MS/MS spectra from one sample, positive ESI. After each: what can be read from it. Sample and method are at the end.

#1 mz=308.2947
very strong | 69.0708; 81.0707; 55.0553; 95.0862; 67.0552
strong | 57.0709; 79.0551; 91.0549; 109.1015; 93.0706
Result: The ion is C20H38NO+. Estimated probability 0.97. RT 9.7 min.
Fragment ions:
  109.1015 = C8H13+
  95.0862 = C7H11+
  93.0706 = C7H9+
  91.0549 = C7H7+
  81.0707 = C6H9+
  79.0551 = C6H7+
  69.0708 = C5H9+
  67.0552 = C5H7+
  57.0709 = C4H9+
  55.0553 = C4H7+

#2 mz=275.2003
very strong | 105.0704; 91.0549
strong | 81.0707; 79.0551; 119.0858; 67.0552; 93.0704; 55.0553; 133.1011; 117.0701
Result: The ion is C18H27O2+. Class: Fatty Acyls. Estimated probability 1.00. RT 7.5 min.
Fragment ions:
  133.1011 = C10H13+
  119.0858 = C9H11+
  117.0701 = C9H9+
  105.0704 = C8H9+
  93.0704 = C7H9+
  91.0549 = C7H7+
  81.0707 = C6H9+
  79.0551 = C6H7+
  67.0552 = C5H7+
  55.0553 = C4H7+

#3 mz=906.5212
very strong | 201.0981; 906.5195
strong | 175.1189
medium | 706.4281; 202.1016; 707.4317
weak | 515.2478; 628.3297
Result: Likely formula C45H67N11O9 ([M+H]+, ion C45H68N11O9+). Class: Carboxylic acids and derivatives. Estimated probability 0.93. RT 5.3 min.
Fragment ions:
  906.5195 = precursor
  706.4281 = C33H56N9O8+
Chance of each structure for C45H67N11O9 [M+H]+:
  Anabaenopeptin 905, CCC(C)C1NC(=O)C(NC(=O)NC(CCCN=C(N)N)C(=O)O)CCCCNC(=O)C(Cc2ccccc2)NC(=O)C(CC(N)=O)N(C)C(=O)C(CCc2ccccc2)N(CC)C1=O: 0.24
  CCC(C)C1NC(=O)C(NC(=O)NC(CCCN=C(N)N)C(=O)O)CCCCNC(=O)C(Cc2ccccc2)NC(=O)C(CC(N)=O)N(C)C(=O)C(CCCCc2ccccc2)NC1=O (in silico): 0.12
  CCC(C)C1N=C(O)C(NC(=O)NC(CCCNC(=N)N)C(=O)O)CCCCN=C(O)C(Cc2ccccc2)N(CC)C(=O)C(CC(=O)NC)N=C(O)C(CCc2ccccc2)N=C1O: 0.05
  other: 0.59

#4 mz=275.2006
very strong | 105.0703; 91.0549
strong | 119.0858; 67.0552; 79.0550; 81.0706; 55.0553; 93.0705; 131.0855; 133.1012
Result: The ion is C18H27O2+. Class: Fatty Acyls. Estimated probability 1.00. RT 8.4 min.
Fragment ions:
  133.1012 = C10H13+
  131.0855 = C10H11+
  119.0858 = C9H11+
  105.0703 = C8H9+
  93.0705 = C7H9+
  91.0549 = C7H7+
  81.0706 = C6H9+
  79.0550 = C6H7+
  67.0552 = C5H7+
  55.0553 = C4H7+

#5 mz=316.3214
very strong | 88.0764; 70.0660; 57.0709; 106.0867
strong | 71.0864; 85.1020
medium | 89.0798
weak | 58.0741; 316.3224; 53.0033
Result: The ion is C19H42NO2+. Estimated probability 1.00. RT 8.4 min.
Fragment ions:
  316.3224 = precursor
  85.1020 = C6H13+
  71.0864 = C5H11+
  57.0709 = C4H9+

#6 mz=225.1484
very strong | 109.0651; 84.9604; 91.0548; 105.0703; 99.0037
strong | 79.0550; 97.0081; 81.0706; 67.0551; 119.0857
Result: Likely formula C13H20O3 ([M+H]+, ion C13H21O3+). Estimated probability 0.91. RT 4.7 min.
Fragment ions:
  119.0857 = C9H11+
  109.0651 = C7H9O+
  105.0703 = C8H9+
  91.0548 = C7H7+
  81.0706 = C6H9+
  79.0550 = C6H7+
  67.0551 = C5H7+

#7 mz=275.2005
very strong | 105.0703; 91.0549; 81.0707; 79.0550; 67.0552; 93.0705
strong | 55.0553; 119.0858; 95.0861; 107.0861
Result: The ion is C18H27O2+. Class: Fatty Acyls. Estimated probability 1.00. RT 8.9 min.
Fragment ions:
  119.0858 = C9H11+
  107.0861 = C8H11+
  105.0703 = C8H9+
  95.0861 = C7H11+
  93.0705 = C7H9+
  91.0549 = C7H7+
  81.0707 = C6H9+
  79.0550 = C6H7+
  67.0552 = C5H7+
  55.0553 = C4H7+

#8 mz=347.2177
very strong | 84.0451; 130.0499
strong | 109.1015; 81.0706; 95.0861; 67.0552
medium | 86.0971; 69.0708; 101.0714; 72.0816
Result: Likely formula C16H30N2O6 ([M+H]+, ion C16H31N2O6+). Estimated probability 0.93. RT 4.7 min.
Fragment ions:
  130.0499 = C5H8NO3+
  109.1015 = C8H13+
  101.0714 = C4H9N2O+
  95.0861 = C7H11+
  86.0971 = C5H12N+
  84.0451 = C4H6NO+
  81.0706 = C6H9+
  72.0816 = C4H10N+
  69.0708 = C5H9+
  67.0552 = C5H7+

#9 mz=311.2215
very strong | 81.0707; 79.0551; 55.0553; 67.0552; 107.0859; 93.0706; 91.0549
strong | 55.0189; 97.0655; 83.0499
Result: The ion is C18H31O4+. Estimated probability 1.00. RT 7.7 min.
Fragment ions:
  107.0859 = C8H11+
  97.0655 = C6H9O+
  93.0706 = C7H9+
  91.0549 = C7H7+
  83.0499 = C5H7O+
  81.0707 = C6H9+
  79.0551 = C6H7+
  67.0552 = C5H7+
  55.0553 = C4H7+
  55.0189 = C3H3O+
Chance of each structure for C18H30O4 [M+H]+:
  Sterebin A, CC(=O)C=CC1C(C)(O)C(O)C(O)C2C(C)(C)CCCC21C: 0.18
  other: 0.82

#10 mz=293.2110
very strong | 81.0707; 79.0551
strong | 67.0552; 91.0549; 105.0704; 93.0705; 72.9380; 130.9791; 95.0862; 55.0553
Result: The ion is C18H29O3+. Estimated probability 1.00. RT 8.8 min.
Fragment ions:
  105.0704 = C8H9+
  95.0862 = C7H11+
  93.0705 = C7H9+
  91.0549 = C7H7+
  81.0707 = C6H9+
  79.0551 = C6H7+
  67.0552 = C5H7+
  55.0553 = C4H7+

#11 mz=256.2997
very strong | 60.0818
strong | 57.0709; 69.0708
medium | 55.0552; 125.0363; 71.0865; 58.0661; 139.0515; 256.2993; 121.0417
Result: The ion is C17H38N+. Estimated probability 1.00. RT 8.2 min.
Fragment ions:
  256.2993 = precursor
  71.0865 = C5H11+
  69.0708 = C5H9+
  57.0709 = C4H9+
  55.0552 = C4H7+

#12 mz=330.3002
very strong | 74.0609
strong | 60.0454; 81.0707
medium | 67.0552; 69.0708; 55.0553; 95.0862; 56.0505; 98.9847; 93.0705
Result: The ion is C19H40NO3+. Estimated probability 0.93. RT 9.1 min.
Fragment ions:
  95.0862 = C7H11+
  93.0705 = C7H9+
  81.0707 = C6H9+
  74.0609 = C3H8NO+
  69.0708 = C5H9+
  67.0552 = C5H7+
  60.0454 = C2H6NO+
  56.0505 = C3H6N+
  55.0553 = C4H7+

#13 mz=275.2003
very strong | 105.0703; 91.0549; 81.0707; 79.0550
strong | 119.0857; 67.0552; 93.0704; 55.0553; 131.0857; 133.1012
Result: The ion is C18H27O2+. Class: Fatty Acyls. Estimated probability 1.00. RT 7.7 min.
Fragment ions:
  133.1012 = C10H13+
  131.0857 = C10H11+
  119.0857 = C9H11+
  105.0703 = C8H9+
  93.0704 = C7H9+
  91.0549 = C7H7+
  81.0707 = C6H9+
  79.0550 = C6H7+
  67.0552 = C5H7+
  55.0553 = C4H7+

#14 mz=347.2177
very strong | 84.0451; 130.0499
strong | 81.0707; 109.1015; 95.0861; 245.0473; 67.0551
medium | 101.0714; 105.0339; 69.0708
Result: Likely formula C16H30N2O6 ([M+H]+, ion C16H31N2O6+). Class: Carboxylic acids and derivatives. Estimated probability 0.93. RT 5.1 min.
Fragment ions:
  130.0499 = C5H8NO3+
  109.1015 = C8H13+
  105.0339 = C7H5O+
  101.0714 = C4H9N2O+
  95.0861 = C7H11+
  84.0451 = C4H6NO+
  81.0707 = C6H9+
  69.0708 = C5H9+
  67.0551 = C5H7+

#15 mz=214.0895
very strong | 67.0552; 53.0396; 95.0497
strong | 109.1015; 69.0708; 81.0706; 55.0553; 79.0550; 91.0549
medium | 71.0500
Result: The ion is C10H16NO2S+. Estimated probability 0.98. RT 5.1 min.
Fragment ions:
  109.1015 = C8H13+
  95.0497 = C6H7O+
  91.0549 = C7H7+
  81.0706 = C6H9+
  79.0550 = C6H7+
  71.0500 = C4H7O+
  69.0708 = C5H9+
  67.0552 = C5H7+
  55.0553 = C4H7+
  53.0396 = C4H5+

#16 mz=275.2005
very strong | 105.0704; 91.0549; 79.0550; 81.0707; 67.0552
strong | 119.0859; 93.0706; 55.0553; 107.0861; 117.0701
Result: The ion is C18H27O2+. Class: Fatty Acyls. Estimated probability 1.00. RT 8.8 min.
Fragment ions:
  119.0859 = C9H11+
  117.0701 = C9H9+
  107.0861 = C8H11+
  105.0704 = C8H9+
  93.0706 = C7H9+
  91.0549 = C7H7+
  81.0707 = C6H9+
  79.0550 = C6H7+
  67.0552 = C5H7+
  55.0553 = C4H7+

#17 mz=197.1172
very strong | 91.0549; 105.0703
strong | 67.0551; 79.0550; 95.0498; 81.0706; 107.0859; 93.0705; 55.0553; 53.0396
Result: Likely formula C11H16O3 ([M+H]+, ion C11H17O3+). Estimated probability 0.96. RT 4.4 min.
Fragment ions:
  107.0859 = C8H11+ (C3H6O3 lost)
  105.0703 = C8H9+ (C3H8O3 lost)
  95.0498 = C6H7O+
  93.0705 = C7H9+
  91.0549 = C7H7+
  81.0706 = C6H9+
  79.0550 = C6H7+
  67.0551 = C5H7+
  55.0553 = C4H7+
  53.0396 = C4H5+
Chance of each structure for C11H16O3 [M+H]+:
  Loliolide, CC1(C)CC(O)CC2(C)OC(=O)C=C12: 0.15
  other: 0.85

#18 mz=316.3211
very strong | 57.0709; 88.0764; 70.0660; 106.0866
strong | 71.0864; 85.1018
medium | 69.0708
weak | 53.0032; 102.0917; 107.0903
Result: The ion is C19H42NO2+. Estimated probability 1.00. RT 8.2 min.
Fragment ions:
  85.1018 = C6H13+
  71.0864 = C5H11+
  69.0708 = C5H9+
  57.0709 = C4H9+

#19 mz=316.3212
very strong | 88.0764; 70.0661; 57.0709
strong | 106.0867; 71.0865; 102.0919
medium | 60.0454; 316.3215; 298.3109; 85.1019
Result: The ion is C19H42NO2+. Estimated probability 1.00. RT 8.5 min.
Fragment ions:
  316.3215 = precursor
  85.1019 = C6H13+
  71.0865 = C5H11+
  57.0709 = C4H9+

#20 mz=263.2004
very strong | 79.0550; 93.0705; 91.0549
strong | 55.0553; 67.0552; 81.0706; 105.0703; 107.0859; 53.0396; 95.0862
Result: The ion is C17H27O2+. Estimated probability 1.00. RT 9.6 min.
Fragment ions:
  107.0859 = C8H11+
  105.0703 = C8H9+
  95.0862 = C7H11+
  93.0705 = C7H9+
  91.0549 = C7H7+
  81.0706 = C6H9+
  79.0550 = C6H7+
  67.0552 = C5H7+
  55.0553 = C4H7+
  53.0396 = C4H5+

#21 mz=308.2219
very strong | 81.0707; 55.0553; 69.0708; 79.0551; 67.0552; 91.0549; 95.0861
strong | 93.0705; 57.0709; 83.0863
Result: The ion is C18H30NO3+. Estimated probability 0.99. RT 9.7 min.
Fragment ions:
  95.0861 = C7H11+
  93.0705 = C7H9+
  91.0549 = C7H7+
  83.0863 = C6H11+
  81.0707 = C6H9+
  79.0551 = C6H7+
  69.0708 = C5H9+
  67.0552 = C5H7+
  57.0709 = C4H9+
  55.0553 = C4H7+

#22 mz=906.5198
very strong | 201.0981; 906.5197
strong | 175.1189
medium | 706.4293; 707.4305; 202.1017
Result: Likely formula C45H67N11O9 ([M+H]+, ion C45H68N11O9+). Class: Carboxylic acids and derivatives. Estimated probability 0.93. RT 5.5 min.
Fragment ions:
  906.5197 = precursor
  706.4293 = C33H56N9O8+
Chance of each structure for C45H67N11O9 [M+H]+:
  Anabaenopeptin 905, CCC(C)C1NC(=O)C(NC(=O)NC(CCCN=C(N)N)C(=O)O)CCCCNC(=O)C(Cc2ccccc2)NC(=O)C(CC(N)=O)N(C)C(=O)C(CCc2ccccc2)N(CC)C1=O: 0.24
  CCC(C)C1NC(=O)C(NC(=O)NC(CCCN=C(N)N)C(=O)O)CCCCNC(=O)C(Cc2ccccc2)NC(=O)C(CC(N)=O)N(C)C(=O)C(CCCCc2ccccc2)NC1=O (in silico): 0.12
  CCC(C)C1N=C(O)C(NC(=O)NC(CCCNC(=N)N)C(=O)O)CCCCN=C(O)C(Cc2ccccc2)N(CC)C(=O)C(CC(=O)NC)N=C(O)C(CCc2ccccc2)N=C1O: 0.05
  other: 0.59

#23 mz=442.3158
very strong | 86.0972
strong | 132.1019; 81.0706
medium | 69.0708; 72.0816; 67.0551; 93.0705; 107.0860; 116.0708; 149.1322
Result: Likely formula C24H43NO6 ([M+H]+, ion C24H44NO6+). Class: Carboxylic acids and derivatives. Estimated probability 0.92. RT 6.9 min.
Fragment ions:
  132.1019 = C6H14NO2+
  116.0708 = C5H10NO2+
  107.0860 = C8H11+
  93.0705 = C7H9+
  86.0972 = C5H12N+
  81.0706 = C6H9+
  72.0816 = C4H10N+
  69.0708 = C5H9+
  67.0551 = C5H7+

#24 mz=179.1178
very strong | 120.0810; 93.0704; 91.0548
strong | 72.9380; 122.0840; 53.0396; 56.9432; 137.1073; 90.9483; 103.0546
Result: The ion is C10H15N2O+. Estimated probability 0.99. RT 4.5 min.
Fragment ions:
  137.1073 = C8H13N2+ (C2H2O lost)
  120.0810 = C8H10N+ (C2H5NO lost)
  103.0546 = C8H7+ (C2H8N2O lost)
  93.0704 = C7H9+ (C3H6N2O lost)
  91.0548 = C7H7+ (C3H8N2O lost)
  53.0396 = C4H5+

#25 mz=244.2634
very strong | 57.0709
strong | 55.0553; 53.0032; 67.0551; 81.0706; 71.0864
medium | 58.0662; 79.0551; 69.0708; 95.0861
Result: Likely formula C15H30O ([M+NH4]+, ion C15H34NO+). Estimated probability 0.94. RT 8.0 min.
Fragment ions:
  95.0861 = C7H11+
  81.0706 = C6H9+
  71.0864 = C5H11+
  69.0708 = C5H9+
  67.0551 = C5H7+
  57.0709 = C4H9+
  55.0553 = C4H7+

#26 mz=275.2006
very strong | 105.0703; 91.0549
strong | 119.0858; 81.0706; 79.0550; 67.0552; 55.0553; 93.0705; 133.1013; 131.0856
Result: The ion is C18H27O2+. Estimated probability 1.00. RT 8.1 min.
Fragment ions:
  133.1013 = C10H13+
  131.0856 = C10H11+
  119.0858 = C9H11+
  105.0703 = C8H9+
  93.0705 = C7H9+
  91.0549 = C7H7+
  81.0706 = C6H9+
  79.0550 = C6H7+
  67.0552 = C5H7+
  55.0553 = C4H7+

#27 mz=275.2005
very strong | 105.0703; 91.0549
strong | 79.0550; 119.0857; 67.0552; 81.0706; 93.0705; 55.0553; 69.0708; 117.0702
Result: The ion is C18H27O2+. Class: Fatty Acyls. Estimated probability 1.00. RT 8.6 min.
Fragment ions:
  119.0857 = C9H11+
  117.0702 = C9H9+
  105.0703 = C8H9+
  93.0705 = C7H9+
  91.0549 = C7H7+
  81.0706 = C6H9+
  79.0550 = C6H7+
  69.0708 = C5H9+
  67.0552 = C5H7+
  55.0553 = C4H7+

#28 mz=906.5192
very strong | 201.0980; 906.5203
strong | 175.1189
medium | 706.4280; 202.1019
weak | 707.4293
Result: Likely formula C45H67N11O9 ([M+H]+, ion C45H68N11O9+). Class: Carboxylic acids and derivatives. Estimated probability 0.93. RT 5.8 min.
Fragment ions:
  906.5203 = precursor
  706.4280 = C33H56N9O8+
Chance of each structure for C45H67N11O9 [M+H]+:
  Anabaenopeptin 905, CCC(C)C1NC(=O)C(NC(=O)NC(CCCN=C(N)N)C(=O)O)CCCCNC(=O)C(Cc2ccccc2)NC(=O)C(CC(N)=O)N(C)C(=O)C(CCc2ccccc2)N(CC)C1=O: 0.24
  CCC(C)C1NC(=O)C(NC(=O)NC(CCCN=C(N)N)C(=O)O)CCCCNC(=O)C(Cc2ccccc2)NC(=O)C(CC(N)=O)N(C)C(=O)C(CCCCc2ccccc2)NC1=O (in silico): 0.12
  CCC(C)C1N=C(O)C(NC(=O)NC(CCCNC(=N)N)C(=O)O)CCCCN=C(O)C(Cc2ccccc2)N(CC)C(=O)C(CC(=O)NC)N=C(O)C(CCc2ccccc2)N=C1O: 0.05
  other: 0.59

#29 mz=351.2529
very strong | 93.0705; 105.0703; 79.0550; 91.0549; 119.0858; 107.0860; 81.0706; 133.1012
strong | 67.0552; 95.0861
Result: The ion is C21H35O4+. Estimated probability 1.00. RT 8.5 min.
Fragment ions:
  133.1012 = C10H13+
  119.0858 = C9H11+
  107.0860 = C8H11+
  105.0703 = C8H9+
  95.0861 = C7H11+
  93.0705 = C7H9+
  91.0549 = C7H7+
  81.0706 = C6H9+
  79.0550 = C6H7+
  67.0552 = C5H7+

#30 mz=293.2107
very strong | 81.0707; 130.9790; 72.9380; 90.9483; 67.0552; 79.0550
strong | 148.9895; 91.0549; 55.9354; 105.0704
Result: The ion is C18H29O3+. Estimated probability 0.96. RT 7.5 min.
Fragment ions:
  105.0704 = C8H9+
  91.0549 = C7H7+
  81.0707 = C6H9+
  79.0550 = C6H7+
  67.0552 = C5H7+

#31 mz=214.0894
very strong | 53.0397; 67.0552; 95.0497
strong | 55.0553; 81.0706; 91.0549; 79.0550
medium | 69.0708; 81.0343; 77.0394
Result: The ion is C10H16NO2S+. Estimated probability 0.98. RT 4.6 min.
Fragment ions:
  95.0497 = C6H7O+
  91.0549 = C7H7+
  81.0706 = C6H9+
  81.0343 = C5H5O+
  79.0550 = C6H7+
  77.0394 = C6H5+
  69.0708 = C5H9+
  67.0552 = C5H7+
  55.0553 = C4H7+
  53.0397 = C4H5+

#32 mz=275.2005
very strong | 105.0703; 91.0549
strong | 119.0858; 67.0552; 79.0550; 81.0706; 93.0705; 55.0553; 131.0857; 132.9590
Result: The ion is C18H27O2+. This ion alone may not settle the call. Estimated probability 0.91. RT 8.3 min.
Fragment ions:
  131.0857 = C10H11+
  119.0858 = C9H11+
  105.0703 = C8H9+
  93.0705 = C7H9+
  91.0549 = C7H7+
  81.0706 = C6H9+
  79.0550 = C6H7+
  67.0552 = C5H7+
  55.0553 = C4H7+

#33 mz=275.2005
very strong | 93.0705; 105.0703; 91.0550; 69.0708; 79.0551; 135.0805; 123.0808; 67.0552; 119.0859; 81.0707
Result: The ion is C18H27O2+. Class: Fatty Acyls. Estimated probability 1.00. RT 9.8 min.
Fragment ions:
  135.0805 = C9H11O+
  123.0808 = C8H11O+
  119.0859 = C9H11+
  105.0703 = C8H9+
  93.0705 = C7H9+
  91.0550 = C7H7+
  81.0707 = C6H9+
  79.0551 = C6H7+
  69.0708 = C5H9+
  67.0552 = C5H7+

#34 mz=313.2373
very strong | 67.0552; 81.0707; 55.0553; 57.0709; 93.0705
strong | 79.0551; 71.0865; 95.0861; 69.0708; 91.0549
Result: The ion is C18H33O4+. Estimated probability 1.00. RT 8.2 min.
Fragment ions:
  95.0861 = C7H11+
  93.0705 = C7H9+
  91.0549 = C7H7+
  81.0707 = C6H9+
  79.0551 = C6H7+
  71.0865 = C5H11+
  69.0708 = C5H9+
  67.0552 = C5H7+
  57.0709 = C4H9+
  55.0553 = C4H7+

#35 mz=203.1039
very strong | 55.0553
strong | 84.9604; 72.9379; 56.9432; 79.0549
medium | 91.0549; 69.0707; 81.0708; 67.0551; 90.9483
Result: The ion is C11H16NaO2+. This ion alone may not settle the call. Estimated probability 0.98. RT 6.4 min.
Fragment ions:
  91.0549 = C7H7+
  81.0708 = C6H9+
  79.0549 = C6H7+
  69.0707 = C5H9+
  67.0551 = C5H7+
  55.0553 = C4H7+

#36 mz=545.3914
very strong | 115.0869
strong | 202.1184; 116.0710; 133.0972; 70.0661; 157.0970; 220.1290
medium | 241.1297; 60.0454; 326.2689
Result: Likely formula C27H52N4O7 ([M+H]+, ion C27H53N4O7+). Class: Polypeptides. Estimated probability 0.97. RT 9.3 min.
Fragment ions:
  241.1297 = C9H21O7+
  133.0972 = C5H13N2O2+
  116.0710 = C5H10NO2+
  115.0869 = C5H11N2O+
  70.0661 = C4H8N+
  60.0454 = C2H6NO+
Chance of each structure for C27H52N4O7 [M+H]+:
  CC(C)CCCCCCCCCCCC(O)CC(=O)NCC(=O)NC(CO)C(=O)NC(CCCN)C(=O)O: 0.16
  CCCCCCCCCCCCCCC(O)CC(=O)NCC(=O)NC(CO)C(=O)NC(CCCN)C(=O)O (in silico): 0.11
  other: 0.73

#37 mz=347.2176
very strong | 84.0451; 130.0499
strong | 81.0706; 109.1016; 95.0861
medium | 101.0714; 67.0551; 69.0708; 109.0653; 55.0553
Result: Likely formula C16H30N2O6 ([M+H]+, ion C16H31N2O6+). Class: Carboxylic acids and derivatives. Estimated probability 0.93. RT 5.4 min.
Fragment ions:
  130.0499 = C5H8NO3+
  109.1016 = C8H13+
  109.0653 = C7H9O+
  101.0714 = C4H9N2O+
  95.0861 = C7H11+
  84.0451 = C4H6NO+
  81.0706 = C6H9+
  69.0708 = C5H9+
  67.0551 = C5H7+
  55.0553 = C4H7+

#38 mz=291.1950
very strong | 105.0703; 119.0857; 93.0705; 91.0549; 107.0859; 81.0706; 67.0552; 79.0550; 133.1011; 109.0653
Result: The ion is C18H27O3+. Estimated probability 1.00. RT 7.1 min.
Fragment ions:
  133.1011 = C10H13+
  119.0857 = C9H11+
  109.0653 = C7H9O+
  107.0859 = C8H11+
  105.0703 = C8H9+
  93.0705 = C7H9+
  91.0549 = C7H7+
  81.0706 = C6H9+
  79.0550 = C6H7+
  67.0552 = C5H7+

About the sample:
Species: Desmonostoc muscorum
Acquired on: Q Exactive Focus
Preparation in this study: SPE fractionation with n-hexane, ethyl acetate and methanol; analysed on a Q Exactive Focus.
Sample metadata: method: Q Exactive Focus; material: cyanobacterial biomass extract; strain: LEGE 12446
Project: Desmonostoc muscorum LEGE 12446
